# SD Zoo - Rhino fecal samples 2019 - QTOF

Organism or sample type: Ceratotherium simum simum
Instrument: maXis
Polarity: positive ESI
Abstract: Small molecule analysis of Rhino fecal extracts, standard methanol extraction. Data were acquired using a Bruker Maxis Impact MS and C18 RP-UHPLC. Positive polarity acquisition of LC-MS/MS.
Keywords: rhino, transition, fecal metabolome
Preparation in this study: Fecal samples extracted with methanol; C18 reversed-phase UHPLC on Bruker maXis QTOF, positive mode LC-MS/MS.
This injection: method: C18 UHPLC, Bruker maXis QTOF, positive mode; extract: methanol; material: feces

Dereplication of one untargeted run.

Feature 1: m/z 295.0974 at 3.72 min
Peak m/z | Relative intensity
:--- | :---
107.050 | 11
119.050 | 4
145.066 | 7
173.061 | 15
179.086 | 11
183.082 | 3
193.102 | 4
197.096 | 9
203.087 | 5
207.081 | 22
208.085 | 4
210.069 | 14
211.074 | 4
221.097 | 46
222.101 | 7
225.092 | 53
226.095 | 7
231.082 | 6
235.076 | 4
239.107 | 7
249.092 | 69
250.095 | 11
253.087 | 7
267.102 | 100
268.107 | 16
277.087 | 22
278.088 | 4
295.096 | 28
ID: Composition C18H15O4+; not identified further. (p = 1.00).
Fragment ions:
107.050: C7H7O+
145.066: C10H9O+
173.061: C11H9O2+
179.086: C14H11+
193.102: C15H13+
197.096: C14H13O+
203.087: C16H11+
207.081: C15H11O+
221.097: C16H13O+
225.092: C15H13O2+
231.082: C17H11O+
239.107: C16H15O2+
249.092: C17H13O2+
253.087: C16H13O3+
267.102: C17H15O3+
277.087: C18H13O3+
295.096: precursor

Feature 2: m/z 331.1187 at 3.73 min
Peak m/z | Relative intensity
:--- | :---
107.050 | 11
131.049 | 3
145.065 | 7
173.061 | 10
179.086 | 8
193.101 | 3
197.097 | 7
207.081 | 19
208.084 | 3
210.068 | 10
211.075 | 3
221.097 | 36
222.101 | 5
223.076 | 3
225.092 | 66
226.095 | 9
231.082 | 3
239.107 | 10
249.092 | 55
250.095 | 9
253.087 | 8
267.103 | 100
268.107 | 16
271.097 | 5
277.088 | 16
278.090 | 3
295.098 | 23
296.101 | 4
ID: C18H19O6+; most likely C18H18O6 as [M+H]+. No structure assigned. (p = 1.00).
Fragment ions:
107.050: C7H7O+
145.065: C10H9O+
173.061: C11H9O2+
179.086: C14H11+
197.097: C14H13O+
207.081: C15H11O+
221.097: C16H13O+
225.092: C15H13O2+
239.107: C16H15O2+
249.092: C17H13O2+
253.087: C16H13O3+
267.103: C17H15O3+
271.097: C16H15O4+
277.088: C18H13O3+
295.098: C18H15O4+

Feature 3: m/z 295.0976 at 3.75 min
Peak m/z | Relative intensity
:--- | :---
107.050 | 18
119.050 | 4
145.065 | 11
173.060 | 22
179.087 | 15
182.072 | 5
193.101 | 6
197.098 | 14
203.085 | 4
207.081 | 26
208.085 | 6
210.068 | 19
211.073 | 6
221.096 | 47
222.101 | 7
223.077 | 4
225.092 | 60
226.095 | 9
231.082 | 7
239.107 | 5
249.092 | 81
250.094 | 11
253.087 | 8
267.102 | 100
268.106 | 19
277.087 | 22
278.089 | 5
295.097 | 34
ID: Composition C18H15O4+; not identified further. (p = 1.00).
Fragment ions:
107.050: C7H7O+
119.050: C8H7O+
145.065: C10H9O+
173.060: C11H9O2+
179.087: C14H11+
193.101: C15H13+
197.098: C14H13O+
203.085: C16H11+
207.081: C15H11O+
221.096: C16H13O+
225.092: C15H13O2+
231.082: C17H11O+
239.107: C16H15O2+
249.092: C17H13O2+
253.087: C16H13O3+
267.102: C17H15O3+
277.087: C18H13O3+
295.097: precursor

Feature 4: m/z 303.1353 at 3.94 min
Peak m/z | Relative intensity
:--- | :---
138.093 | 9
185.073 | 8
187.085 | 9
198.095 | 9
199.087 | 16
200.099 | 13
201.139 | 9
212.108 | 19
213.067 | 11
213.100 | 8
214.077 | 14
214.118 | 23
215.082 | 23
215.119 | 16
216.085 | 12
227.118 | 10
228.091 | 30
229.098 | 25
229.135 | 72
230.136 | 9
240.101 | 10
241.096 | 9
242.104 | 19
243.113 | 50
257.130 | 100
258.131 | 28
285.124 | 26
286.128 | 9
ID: C16H19N2O4+; most likely C16H18N2O4 as [M+H]+. No structure assigned. (p = 0.96).
Structure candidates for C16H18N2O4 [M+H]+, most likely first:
C=CC1=C(C)C(=O)NC1=CC1=C(C)C(CCC(=O)O)C(=O)N1 (0.14)
C=CC1=C(C)C(=CC2=C(C)C(CCC(=O)O)C(=O)N2)NC1=O (0.13)
none of these (0.73)
Fragment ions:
138.093: C8H12NO+
185.073: C11H9N2O+
199.087: C12H11N2O+
201.139: C13H17N2+
212.108: C14H14NO+
213.067: C12H9N2O2+
215.082: C12H11N2O2+
215.119: C13H15N2O+
227.118: C14H15N2O+
229.098: C13H13N2O2+
229.135: C14H17N2O+
240.101: C15H14NO2+
241.096: C14H13N2O2+
243.113: C14H15N2O2+
257.130: C15H17N2O2+
285.124: C16H17N2O3+

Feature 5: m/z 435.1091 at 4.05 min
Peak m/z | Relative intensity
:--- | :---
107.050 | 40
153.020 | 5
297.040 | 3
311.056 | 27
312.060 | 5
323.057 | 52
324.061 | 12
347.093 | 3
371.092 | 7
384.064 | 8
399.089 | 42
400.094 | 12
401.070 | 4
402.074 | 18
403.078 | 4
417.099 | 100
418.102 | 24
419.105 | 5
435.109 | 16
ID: C24H19O8+; most likely C24H18O8 as [M+H]+. No structure assigned. (p = 0.94).
Fragment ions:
107.050: C7H7O+
153.020: C7H5O4+
311.056: C17H11O6+
323.057: C18H11O6+
371.092: C23H15O5+
399.089: C24H15O6+
417.099: C24H17O7+
435.109: precursor

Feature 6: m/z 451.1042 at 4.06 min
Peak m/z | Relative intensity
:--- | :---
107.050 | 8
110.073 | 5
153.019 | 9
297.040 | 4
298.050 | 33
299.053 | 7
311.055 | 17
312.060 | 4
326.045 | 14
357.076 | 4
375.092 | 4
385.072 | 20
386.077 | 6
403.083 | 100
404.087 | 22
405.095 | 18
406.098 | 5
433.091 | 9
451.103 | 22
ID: C24H19O9+; most likely C24H18O9 as [M+H]+. No structure assigned. (p = 0.93).
Fragment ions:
107.050: C7H7O+
153.019: C7H5O4+
297.040: C16H9O6+
311.055: C17H11O6+
375.092: C22H15O6+
385.072: C23H13O6+
403.083: C23H15O7+
405.095: C23H17O7+
433.091: C24H17O8+
451.103: precursor

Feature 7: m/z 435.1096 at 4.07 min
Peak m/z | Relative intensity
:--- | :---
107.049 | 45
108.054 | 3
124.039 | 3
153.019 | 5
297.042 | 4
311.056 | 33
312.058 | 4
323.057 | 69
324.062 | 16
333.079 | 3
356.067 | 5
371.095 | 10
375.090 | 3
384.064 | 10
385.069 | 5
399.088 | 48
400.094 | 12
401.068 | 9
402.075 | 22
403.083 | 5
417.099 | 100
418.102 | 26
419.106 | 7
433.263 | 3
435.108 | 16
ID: C24H19O8+; most likely C24H18O8 as [M+H]+. No structure assigned. (p = 0.94).
Fragment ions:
107.049: C7H7O+
153.019: C7H5O4+
297.042: C16H9O6+
311.056: C17H11O6+
323.057: C18H11O6+
371.095: C23H15O5+
399.088: C24H15O6+
401.068: C23H13O7+
403.083: C23H15O7+
417.099: C24H17O7+
435.108: precursor

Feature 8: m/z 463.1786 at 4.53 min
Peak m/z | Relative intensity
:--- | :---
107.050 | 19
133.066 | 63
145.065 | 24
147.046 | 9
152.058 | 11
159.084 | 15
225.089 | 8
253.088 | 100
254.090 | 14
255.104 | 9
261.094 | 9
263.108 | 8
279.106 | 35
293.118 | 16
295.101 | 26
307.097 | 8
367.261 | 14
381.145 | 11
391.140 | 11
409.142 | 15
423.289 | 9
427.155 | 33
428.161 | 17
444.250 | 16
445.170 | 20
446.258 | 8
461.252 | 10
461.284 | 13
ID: Composition C27H27O7+; not identified further. (p = 0.95).
Fragment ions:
107.050: C7H7O+
133.066: C9H9O+
145.065: C10H9O+
147.046: C9H7O2+
253.088: C16H13O3+
255.104: C16H15O3+
261.094: C18H13O2+
263.108: C18H15O2+
279.106: C18H15O3+
293.118: C19H17O3+
295.101: C18H15O4+
307.097: C19H15O4+
409.142: C27H21O4+
427.155: C27H23O5+
445.170: C27H25O6+

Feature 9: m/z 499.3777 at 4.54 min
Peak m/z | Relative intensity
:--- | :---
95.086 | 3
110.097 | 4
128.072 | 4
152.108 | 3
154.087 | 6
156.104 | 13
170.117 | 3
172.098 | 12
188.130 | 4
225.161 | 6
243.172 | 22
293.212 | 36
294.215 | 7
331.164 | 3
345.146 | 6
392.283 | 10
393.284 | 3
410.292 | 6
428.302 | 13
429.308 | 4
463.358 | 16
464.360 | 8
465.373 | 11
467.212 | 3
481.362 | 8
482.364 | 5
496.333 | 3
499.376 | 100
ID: Composition C27H51N2O6+; not identified further. Likely class: Fatty Acyls. (p = 0.95).
Fragment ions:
95.086: C7H11+
110.097: C7H12N+
128.072: C6H10NO2+
152.108: C9H14NO+
154.087: C8H12NO2+
156.104: C8H14NO2+
170.117: C9H16NO2+
172.098: C8H14NO3+
188.130: C9H18NO3+
225.161: C12H21N2O2+
243.172: C12H23N2O3+
410.292: C23H40NO5+
428.302: C23H42NO6+
463.358: C27H47N2O4+
481.362: C27H49N2O5+
499.376: precursor

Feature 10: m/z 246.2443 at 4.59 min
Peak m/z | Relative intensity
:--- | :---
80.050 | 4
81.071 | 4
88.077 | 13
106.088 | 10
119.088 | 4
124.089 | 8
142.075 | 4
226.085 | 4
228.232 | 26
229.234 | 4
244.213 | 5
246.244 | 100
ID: Composition C14H32NO2+; not identified further. (p = 1.00).
Fragment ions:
81.071: C6H9+
228.232: C14H30NO+
246.244: precursor

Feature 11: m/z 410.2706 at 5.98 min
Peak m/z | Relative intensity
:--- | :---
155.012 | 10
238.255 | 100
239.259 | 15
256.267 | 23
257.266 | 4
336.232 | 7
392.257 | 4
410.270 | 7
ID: Lipid LPE O-14:1 (C19H40NO6P, [M+H]+); chains and positions are not fixed. (p = 0.92).
Fragment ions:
238.255: C16H32N+
256.267: C16H34NO+
336.232: C16H35NO4P+
410.270: precursor

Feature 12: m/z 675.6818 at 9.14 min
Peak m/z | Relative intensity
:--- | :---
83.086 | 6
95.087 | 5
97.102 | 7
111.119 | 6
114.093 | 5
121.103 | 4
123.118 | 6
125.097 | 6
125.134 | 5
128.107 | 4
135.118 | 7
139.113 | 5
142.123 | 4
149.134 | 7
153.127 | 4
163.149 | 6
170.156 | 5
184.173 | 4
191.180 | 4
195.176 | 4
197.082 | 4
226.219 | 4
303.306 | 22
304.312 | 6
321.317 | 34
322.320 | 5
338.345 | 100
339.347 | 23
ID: Composition C44H87N2O2+; not identified further. (p = 0.97).
Fragment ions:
83.086: C6H11+
95.087: C7H11+
97.102: C7H13+
114.093: C6H12NO+
121.103: C9H13+
123.118: C9H15+
125.097: C8H13O+
125.134: C9H17+
128.107: C7H14NO+
135.118: C10H15+
139.113: C9H15O+
149.134: C11H17+
153.127: C10H17O+
163.149: C12H19+
170.156: C10H20NO+
191.180: C14H23+
226.219: C14H28NO+
303.306: C22H39+
321.317: C22H41O+
338.345: C22H44NO+

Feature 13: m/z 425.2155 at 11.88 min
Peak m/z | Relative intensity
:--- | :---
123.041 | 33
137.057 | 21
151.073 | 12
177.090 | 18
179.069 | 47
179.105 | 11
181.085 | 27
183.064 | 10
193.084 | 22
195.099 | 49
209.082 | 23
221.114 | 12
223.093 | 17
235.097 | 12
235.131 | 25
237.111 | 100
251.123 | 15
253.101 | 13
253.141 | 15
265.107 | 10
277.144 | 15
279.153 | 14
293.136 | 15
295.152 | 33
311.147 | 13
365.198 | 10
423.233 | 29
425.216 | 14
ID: C20H34NaO8+; most likely C20H34O8 as [M+Na]+. No structure assigned. (p = 0.90).
Fragment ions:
123.041: C5H8NaO2+
137.057: C6H10NaO2+
151.073: C7H12NaO2+
177.090: C9H14NaO2+
179.069: C8H12NaO3+
193.084: C9H14NaO3+
195.099: C9H16NaO3+
221.114: C11H18NaO3+
223.093: C10H16NaO4+
235.097: C11H16NaO4+
235.131: C12H20NaO3+
253.141: C12H22NaO4+
265.107: C12H18NaO5+
277.144: C14H22NaO4+
293.136: C14H22NaO5+
295.152: C14H24NaO5+
311.147: C14H24NaO6+
425.216: precursor
